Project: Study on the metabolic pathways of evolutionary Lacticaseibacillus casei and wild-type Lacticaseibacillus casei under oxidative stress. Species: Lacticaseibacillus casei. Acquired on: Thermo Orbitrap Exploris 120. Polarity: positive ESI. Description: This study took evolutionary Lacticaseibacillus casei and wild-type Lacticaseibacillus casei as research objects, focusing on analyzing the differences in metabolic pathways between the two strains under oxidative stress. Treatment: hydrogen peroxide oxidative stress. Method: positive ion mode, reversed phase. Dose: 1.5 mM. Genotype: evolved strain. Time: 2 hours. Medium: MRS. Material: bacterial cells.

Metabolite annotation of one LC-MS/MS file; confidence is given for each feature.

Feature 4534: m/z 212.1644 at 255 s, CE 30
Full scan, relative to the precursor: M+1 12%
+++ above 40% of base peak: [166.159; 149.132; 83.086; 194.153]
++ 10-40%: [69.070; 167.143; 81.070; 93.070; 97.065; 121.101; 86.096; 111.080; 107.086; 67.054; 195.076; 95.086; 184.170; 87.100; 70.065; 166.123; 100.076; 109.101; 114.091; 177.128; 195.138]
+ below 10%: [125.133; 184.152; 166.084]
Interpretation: No confident match or formula.

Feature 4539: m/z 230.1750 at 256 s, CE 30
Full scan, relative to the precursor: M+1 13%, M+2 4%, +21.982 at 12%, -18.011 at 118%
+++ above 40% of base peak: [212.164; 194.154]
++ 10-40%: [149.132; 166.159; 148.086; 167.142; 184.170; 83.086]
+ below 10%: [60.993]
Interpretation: C12H24NO3+; most likely C12H23NO3 as [M+H]+. No structure assigned. Class: Fatty Acyls. (p = 0.94).
Annotated peaks: 83.086: C6H11+ | 149.132: C11H17+ | 166.159: C11H20N+ | 167.142: C11H19O+ | 184.170: C11H22NO+ | 194.154: C12H20NO+ | 212.164: C12H22NO2+
Candidates for C12H23NO3 [M+H]+, with the chance of each: 12-amino-12-oxododecanoic acid, NC(=O)CCCCCCCCCCC(=O)O (in silico) 21% | none of these 79%

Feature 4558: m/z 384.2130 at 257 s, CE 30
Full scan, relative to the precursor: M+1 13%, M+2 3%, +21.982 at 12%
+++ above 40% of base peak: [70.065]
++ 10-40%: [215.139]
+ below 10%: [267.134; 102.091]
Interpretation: C18H30N3O6+; most likely C18H29N3O6 as [M+H]+. No structure assigned. (p = 0.96).
Annotated peaks: 70.065: C4H8N+ | 215.139: C10H19N2O3+ | 267.134: C13H19N2O4+

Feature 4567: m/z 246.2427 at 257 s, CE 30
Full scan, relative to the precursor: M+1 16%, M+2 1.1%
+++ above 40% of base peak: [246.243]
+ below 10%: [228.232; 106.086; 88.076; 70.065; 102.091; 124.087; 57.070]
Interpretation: Composition C14H32NO2+; not identified further. (p = 1.00).
Annotated peaks: 57.070: C4H9+ | 228.232: C14H30NO+ | 246.243: C14H32NO2+ (precursor)

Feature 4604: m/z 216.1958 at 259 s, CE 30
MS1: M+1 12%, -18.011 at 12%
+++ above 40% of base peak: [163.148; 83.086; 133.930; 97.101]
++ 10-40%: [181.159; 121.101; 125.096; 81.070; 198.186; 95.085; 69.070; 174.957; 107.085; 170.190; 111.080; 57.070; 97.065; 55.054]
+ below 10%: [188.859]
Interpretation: Composition C12H26NO2+; not identified further. (p = 1.00).
Annotated peaks: 55.054: C4H7+ | 57.070: C4H9+ | 69.070: C5H9+ | 81.070: C6H9+ | 83.086: C6H11+ | 95.085: C7H11+ | 97.065: C6H9O+ | 97.101: C7H13+ | 107.085: C8H11+ | 111.080: C7H11O+ | 121.101: C9H13+ | 163.148: C12H19+ | 170.190: C11H24N+ | 181.159: C12H21O+ | 198.186: C12H24NO+

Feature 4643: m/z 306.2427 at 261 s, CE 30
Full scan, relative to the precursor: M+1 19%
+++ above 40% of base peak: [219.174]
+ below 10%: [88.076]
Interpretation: Composition C19H32NO2+; not identified further. Class: Benzene and substituted derivatives. (p = 1.00).
Annotated peaks: 88.076: C4H10NO+ | 219.174: C15H23O+

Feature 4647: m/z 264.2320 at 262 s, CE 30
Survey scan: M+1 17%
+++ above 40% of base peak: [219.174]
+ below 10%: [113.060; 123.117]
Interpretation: Composition C17H30NO+; not identified further. Class: Benzene and substituted derivatives. (p = 0.99).
Annotated peaks: 219.174: C15H23O+

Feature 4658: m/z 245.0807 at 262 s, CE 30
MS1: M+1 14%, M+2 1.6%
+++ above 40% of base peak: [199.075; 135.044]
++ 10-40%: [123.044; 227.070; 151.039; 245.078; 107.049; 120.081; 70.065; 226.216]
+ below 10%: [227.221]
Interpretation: Formula only (level 4): C14H12O4, [M+H]+.
Annotated peaks: 107.049: C7H7O+ | 123.044: C7H7O2+ | 135.044: C8H7O2+ | 151.039: C8H7O3+ | 199.075: C13H11O2+ | 227.070: C14H11O3+ | 245.078: C14H13O4+ (precursor)

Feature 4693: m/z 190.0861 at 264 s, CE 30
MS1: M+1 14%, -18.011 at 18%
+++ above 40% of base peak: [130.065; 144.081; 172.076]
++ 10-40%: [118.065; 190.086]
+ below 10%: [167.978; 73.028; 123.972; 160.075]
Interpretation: C11H12NO2+; most likely C11H11NO2 as [M+H]+. No structure assigned. Class: Indoles and derivatives. (p = 0.91).
Annotated peaks: 118.065: C8H8N+ | 130.065: C9H8N+ | 144.081: C10H10N+ | 172.076: C11H10NO+ | 190.086: C11H12NO2+ (precursor)
Candidates for C11H11NO2 [M+H]+, with the chance of each: 2-hydroxy-3-(1H-indol-3-yl)propanal, O=CC(O)Cc1c[nH]c2ccccc12 25% | 2-hydroxy-3-(1H-indol-2-yl)propanal, O=CC(O)Cc1cc2ccccc2[nH]1 5% | none of these 70%

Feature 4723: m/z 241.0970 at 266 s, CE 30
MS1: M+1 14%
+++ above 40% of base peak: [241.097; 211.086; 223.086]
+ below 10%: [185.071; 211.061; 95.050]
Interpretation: C14H13N2O2+; most likely C14H12N2O2 as [M+H]+. No structure assigned. (p = 1.00).
Annotated peaks: 185.071: C11H9N2O+ | 211.086: C13H11N2O+ | 223.086: C14H11N2O+ | 241.097: C14H13N2O2+ (precursor)
Candidates for C14H12N2O2 [M+H]+, with the chance of each: 3-hydroxy-1-(9H-pyrido[3,4-b]indol-1-yl)propan-1-one, O=C(CCO)c1nccc2c1[nH]c1ccccc12 (in silico) 21% | none of these 79%

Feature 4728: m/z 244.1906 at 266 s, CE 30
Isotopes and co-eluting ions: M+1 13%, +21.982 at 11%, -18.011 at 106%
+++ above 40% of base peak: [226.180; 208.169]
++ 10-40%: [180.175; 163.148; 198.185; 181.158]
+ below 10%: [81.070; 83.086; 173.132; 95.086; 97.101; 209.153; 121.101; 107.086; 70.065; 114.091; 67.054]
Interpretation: C13H26NO3+; most likely C13H25NO3 as [M+H]+. No structure assigned. Class: Fatty Acyls. (p = 0.98).
Annotated peaks: 81.070: C6H9+ | 83.086: C6H11+ | 95.086: C7H11+ | 97.101: C7H13+ | 107.086: C8H11+ | 121.101: C9H13+ | 163.148: C12H19+ | 173.132: C13H17+ | 180.175: C12H22N+ | 181.158: C12H21O+ | 198.185: C12H24NO+ | 208.169: C13H22NO+ | 209.153: C13H21O2+ | 226.180: C13H24NO2+
Candidates for C13H25NO3 [M+H]+, with the chance of each: 13-amino-13-oxotridecanoic acid, NC(=O)CCCCCCCCCCCC(=O)O (in silico) 21% | none of these 79%

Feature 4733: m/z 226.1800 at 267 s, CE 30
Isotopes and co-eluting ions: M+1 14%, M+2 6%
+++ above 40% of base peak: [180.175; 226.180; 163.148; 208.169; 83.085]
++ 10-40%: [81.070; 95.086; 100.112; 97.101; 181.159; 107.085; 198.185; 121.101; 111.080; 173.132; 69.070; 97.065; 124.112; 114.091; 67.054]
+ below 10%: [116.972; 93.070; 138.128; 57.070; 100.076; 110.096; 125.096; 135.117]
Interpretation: Composition C13H24NO2+; not identified further. (p = 0.99).
Annotated peaks: 57.070: C4H9+ | 67.054: C5H7+ | 69.070: C5H9+ | 81.070: C6H9+ | 83.085: C6H11+ | 93.070: C7H9+ | 95.086: C7H11+ | 97.065: C6H9O+ | 97.101: C7H13+ | 100.076: C5H10NO+ | 100.112: C6H14N+ | 107.085: C8H11+ | 110.096: C7H12N+ | 111.080: C7H11O+ | 114.091: C6H12NO+ | 121.101: C9H13+ | 124.112: C8H14N+ | 125.096: C8H13O+ | 135.117: C10H15+ | 138.128: C9H16N+ | 163.148: C12H19+ | 173.132: C13H17+ | 180.175: C12H22N+ | 181.159: C12H21O+ | 198.185: C12H24NO+ | 208.169: C13H22NO+ | 226.180: C13H24NO2+ (precursor)

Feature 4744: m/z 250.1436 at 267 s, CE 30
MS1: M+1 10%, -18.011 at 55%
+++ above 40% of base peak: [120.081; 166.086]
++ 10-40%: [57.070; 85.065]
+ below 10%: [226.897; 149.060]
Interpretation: Composition C14H20NO3+; not identified further. Class: Carboxylic acids and derivatives. (p = 1.00).
Annotated peaks: 57.070: C4H9+ | 85.065: C5H9O+ | 120.081: C8H10N+ | 166.086: C9H12NO2+

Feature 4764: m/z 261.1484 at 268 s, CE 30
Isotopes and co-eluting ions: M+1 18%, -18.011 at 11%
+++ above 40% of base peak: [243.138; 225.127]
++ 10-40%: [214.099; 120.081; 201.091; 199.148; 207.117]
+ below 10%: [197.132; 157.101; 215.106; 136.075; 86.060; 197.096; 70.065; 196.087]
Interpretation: Level 4: C16H21O3+.
Annotated peaks: 157.101: C12H13+ | 197.096: C14H13O+ | 197.132: C15H17+ | 199.148: C15H19+ | 201.091: C13H13O2+ | 207.117: C16H15+ | 214.099: C14H14O2+• | 215.106: C14H15O2+ | 225.127: C16H17O+ | 243.138: C16H19O2+

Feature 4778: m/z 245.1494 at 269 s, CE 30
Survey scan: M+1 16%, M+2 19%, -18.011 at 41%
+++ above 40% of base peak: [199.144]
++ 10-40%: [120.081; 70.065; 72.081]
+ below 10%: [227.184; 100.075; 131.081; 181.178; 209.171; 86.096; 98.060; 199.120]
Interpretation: C11H21N2O4+; most likely C11H20N2O4 as [M+H]+. No structure assigned. Class: Carboxylic acids and derivatives. (p = 0.94).
Annotated peaks: 70.065: C4H8N+ | 72.081: C4H10N+ | 100.075: C5H10NO+ | 120.081: C8H10N+ | 131.081: C5H11N2O2+ | 199.144: C10H19N2O2+

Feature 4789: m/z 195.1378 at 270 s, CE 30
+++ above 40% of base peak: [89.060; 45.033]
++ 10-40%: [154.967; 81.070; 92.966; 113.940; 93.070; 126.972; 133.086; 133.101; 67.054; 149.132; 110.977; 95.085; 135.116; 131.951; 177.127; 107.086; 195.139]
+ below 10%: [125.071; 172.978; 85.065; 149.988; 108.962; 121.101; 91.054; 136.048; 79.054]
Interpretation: Composition C12H19O2+; not identified further. (p = 0.98).
Annotated peaks: 45.033: C2H5O+ | 67.054: C5H7+ | 79.054: C6H7+ | 81.070: C6H9+ | 85.065: C5H9O+ | 91.054: C7H7+ | 93.070: C7H9+ | 95.085: C7H11+ | 107.086: C8H11+ | 121.101: C9H13+ | 133.101: C10H13+ | 135.116: C10H15+ | 149.132: C11H17+ | 177.127: C12H17O+ | 195.139: C12H19O2+ (precursor)
Candidates for C12H18O2 [M+H]+, with the chance of each: C=C(C)C1CC=C(C)C(OC(C)=O)C1 11% | Cnidilide, CCCCC1OC(=O)C2C=CCCC12 5% | none of these 84%

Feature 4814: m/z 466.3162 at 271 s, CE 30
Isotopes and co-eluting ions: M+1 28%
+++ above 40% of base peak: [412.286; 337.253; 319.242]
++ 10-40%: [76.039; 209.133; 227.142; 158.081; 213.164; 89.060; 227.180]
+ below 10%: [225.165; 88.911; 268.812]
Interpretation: Neutral formula C26H43NO6 ([M+H]+); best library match glycocholic acid, SMILES CC(CCC(O)=NCC(=O)O)C1CCC2C3C(O)CC4CC(O)CCC4(C)C3CC(O)C12C. Compound class: Lipids and lipid-like molecules > Steroids and steroid derivatives.
Annotated peaks: 76.039: C2H6NO2+ | 158.081: C7H12NO3+ | 209.133: C16H17+ | 213.164: C16H21+ | 227.142: C16H19O+ | 227.180: C17H23+ | 319.242: C24H31+ | 337.253: C24H33O+ | 412.286: C26H38NO3+

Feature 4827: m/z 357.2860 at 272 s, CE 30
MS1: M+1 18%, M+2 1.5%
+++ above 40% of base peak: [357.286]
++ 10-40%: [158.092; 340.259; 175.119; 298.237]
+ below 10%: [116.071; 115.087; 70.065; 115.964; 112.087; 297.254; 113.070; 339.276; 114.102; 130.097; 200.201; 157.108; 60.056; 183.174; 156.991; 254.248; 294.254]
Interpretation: Neutral formula C18H36N4O3 ([M+H]+); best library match Arg-C12:0, SMILES CCCCCCCCCCCC(=O)NC(CCCNC(=N)N)C(=O)O. Chain isomers are possible. (Organic acids and derivatives > Carboxylic acids and derivatives).
Annotated peaks: 70.065: C4H8N+ | 112.087: C5H10N3+ | 113.070: C5H9N2O+ | 114.102: C5H12N3+ | 115.087: C5H11N2O+ | 116.071: C5H10NO2+ | 130.097: C5H12N3O+ | 157.108: C6H13N4O+ | 158.092: C6H12N3O2+ | 175.119: C6H15N4O2+ | 183.174: C12H23O+ | 200.201: C12H26NO+ | 254.248: C16H32NO+ | 294.254: C17H32N3O+ | 297.254: C17H33N2O2+ | 298.237: C17H32NO3+ | 339.276: C18H35N4O2+ | 340.259: C18H34N3O3+ | 357.286: C18H37N4O3+ (precursor)

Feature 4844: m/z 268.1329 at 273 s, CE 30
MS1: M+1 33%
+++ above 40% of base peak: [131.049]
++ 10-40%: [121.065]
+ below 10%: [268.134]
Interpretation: Composition C17H18NO2+; not identified further. (p = 1.00).
Annotated peaks: 121.065: C8H9O+ | 131.049: C9H7O+ | 268.134: C17H18NO2+ (precursor)

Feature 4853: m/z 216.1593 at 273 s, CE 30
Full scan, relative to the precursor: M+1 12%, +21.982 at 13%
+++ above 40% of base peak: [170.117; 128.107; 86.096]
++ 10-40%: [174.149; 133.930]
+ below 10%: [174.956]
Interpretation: Best structure, with high confidence: Ethyl 3-(N-butylacetamido)propionate, CCCCN(CCC(=O)OCC)C(C)=O (C11H21NO3, [M+H]+). (p = 0.95).
Annotated peaks: 86.096: C5H12N+ | 128.107: C7H14NO+ | 170.117: C9H16NO2+ | 174.149: C9H20NO2+
Candidates for C11H21NO3 [M+H]+, with the chance of each: Ethyl 3-(N-butylacetamido)propionate, CCCCN(CCC(=O)OCC)C(C)=O 95% | none of these 5%
